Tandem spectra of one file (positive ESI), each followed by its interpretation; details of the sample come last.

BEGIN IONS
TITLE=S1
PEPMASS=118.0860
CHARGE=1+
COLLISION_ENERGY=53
72.081 999 C4H10N+
58.066 585 C3H8N+
55.055 425 C4H7+
118.087 292 C5H12NO2+ (precursor)
59.073 268
72.077 144
59.050 104 C3H7O+
102.916 97
END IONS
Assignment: The ion is C5H12NO2+. It comes off at 1829 s.

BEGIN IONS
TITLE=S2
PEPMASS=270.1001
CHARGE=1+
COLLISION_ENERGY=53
88.022 999 C3H6NS+
56.050 223 C3H6N+
134.028 176 C4H8NO2S+
270.101 149 C9H20NO6S+ (precursor)
91.951 58
61.011 53 C2H5S+
END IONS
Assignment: Ion C9H20NO6S+, likely [M+H]+ of C9H19NO6S; structure open. It comes off at 778 s.
Ranked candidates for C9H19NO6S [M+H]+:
NC(CCSCC(O)C(O)C(O)CO)C(=O)O (in silico), p=0.18
something else, p=0.82

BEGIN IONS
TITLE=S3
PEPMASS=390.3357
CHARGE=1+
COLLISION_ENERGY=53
390.336 999 C25H44NO2+ (precursor)
99.044 716 C5H7O2+
67.055 657 C5H7+
91.055 596 C7H7+
79.054 521 C6H7+
55.019 326 C3H3O+
388.474 325
END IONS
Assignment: The ion is C25H44NO2+. It comes off at 1746 s.

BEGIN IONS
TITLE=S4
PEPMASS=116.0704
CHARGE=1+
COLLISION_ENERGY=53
70.065 999 C4H8N+ pyrrolinium (proline/pyrrolidine immonium)
116.071 131 C5H10NO2+ (precursor)
END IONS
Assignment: C5H9NO2, seen as [M+H]+; assigned to Proline, O=C(O)C1CCCN1. It comes off at 1042 s.
Ranked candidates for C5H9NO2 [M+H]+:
Proline, O=C(O)C1CCCN1, p=0.92
something else, p=0.08

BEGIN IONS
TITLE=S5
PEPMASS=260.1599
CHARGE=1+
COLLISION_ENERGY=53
84.081 999 C5H10N+
260.161 376 C11H22N3O4+ (precursor)
86.060 161 C4H8NO+
130.087 158 C6H12NO2+
114.055 155 C5H8NO2+
67.054 108 C5H7+
73.029 107 C3H5O2+
55.018 101 C3H3O+
127.166 97
180.175 93
92.085 90
114.864 88
END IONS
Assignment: Ion C11H22N3O4+, likely [M+H]+ of C11H21N3O4; structure open. Class: Carboxylic acids and derivatives. It comes off at 888 s.

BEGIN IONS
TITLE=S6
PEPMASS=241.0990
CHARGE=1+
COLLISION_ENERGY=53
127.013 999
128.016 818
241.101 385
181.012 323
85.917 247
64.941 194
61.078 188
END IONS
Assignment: Not annotated. It comes off at 1723 s.

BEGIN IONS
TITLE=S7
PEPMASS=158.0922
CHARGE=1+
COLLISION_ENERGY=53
70.065 999 C4H8N+
158.093 452 C6H12N3O2+ (precursor)
112.087 228 C5H10N3+
116.071 61 C5H10NO2+
END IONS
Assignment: Ion C6H12N3O2+, likely [M+H]+ of C6H11N3O2; structure open. Class: Carboxylic acids and derivatives. It comes off at 986 s.
Ranked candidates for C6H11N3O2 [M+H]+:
2-amino-5-(cyanoamino)pentanoic acid, N#CNCCCC(N)C(=O)O, p=0.30
NC1=NCCCC(C(=O)O)N1, p=0.23
2-amino-2-(propyliminomethylimino)acetic acid, CCCN=CN=C(N)C(=O)O, p=0.04
something else, p=0.43

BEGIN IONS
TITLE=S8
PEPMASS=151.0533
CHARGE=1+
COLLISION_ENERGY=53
86.084 999
58.053 548
85.076 364 C4H9N2+
134.028 200 C4H8NO2S+
151.054 159 C4H11N2O2S+ (precursor)
69.058 86
118.074 67
END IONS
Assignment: Ion C4H11N2O2S+, likely [M+H]+ of C4H10N2O2S; structure open. It comes off at 674 s.

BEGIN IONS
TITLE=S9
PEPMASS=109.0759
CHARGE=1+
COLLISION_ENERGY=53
109.076 999 C6H9N2+ (precursor)
68.050 268 C4H6N+
67.042 149
72.924 107
END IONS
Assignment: The ion is C6H9N2+. It comes off at 1128 s.

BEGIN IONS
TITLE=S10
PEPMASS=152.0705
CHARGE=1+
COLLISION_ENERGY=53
134.060 999 C8H8NO+
152.072 399 C8H10NO2+ (precursor)
95.049 379 C6H7O+
106.065 219 C7H8N+
94.065 171 C6H8N+
81.057 170
91.951 170
54.037 142
57.963 129
END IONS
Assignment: Ion C8H10NO2+, likely [M+H]+ of C8H9NO2; structure open. It comes off at 792 s.

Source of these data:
Sample origin: Rattus norvegicus
Instrument: Thermo Q Exactive Orbitrap
Preparation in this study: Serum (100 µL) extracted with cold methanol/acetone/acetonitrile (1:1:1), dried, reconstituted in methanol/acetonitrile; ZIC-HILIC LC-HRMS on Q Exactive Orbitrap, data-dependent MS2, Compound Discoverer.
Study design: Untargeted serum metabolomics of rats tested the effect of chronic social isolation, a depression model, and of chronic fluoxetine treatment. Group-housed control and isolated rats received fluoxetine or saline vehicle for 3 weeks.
Material: serum
Time: 3 weeks treatment
Treatment: fluoxetine
Health: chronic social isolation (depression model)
Dose: 15 mg/kg/day
Project: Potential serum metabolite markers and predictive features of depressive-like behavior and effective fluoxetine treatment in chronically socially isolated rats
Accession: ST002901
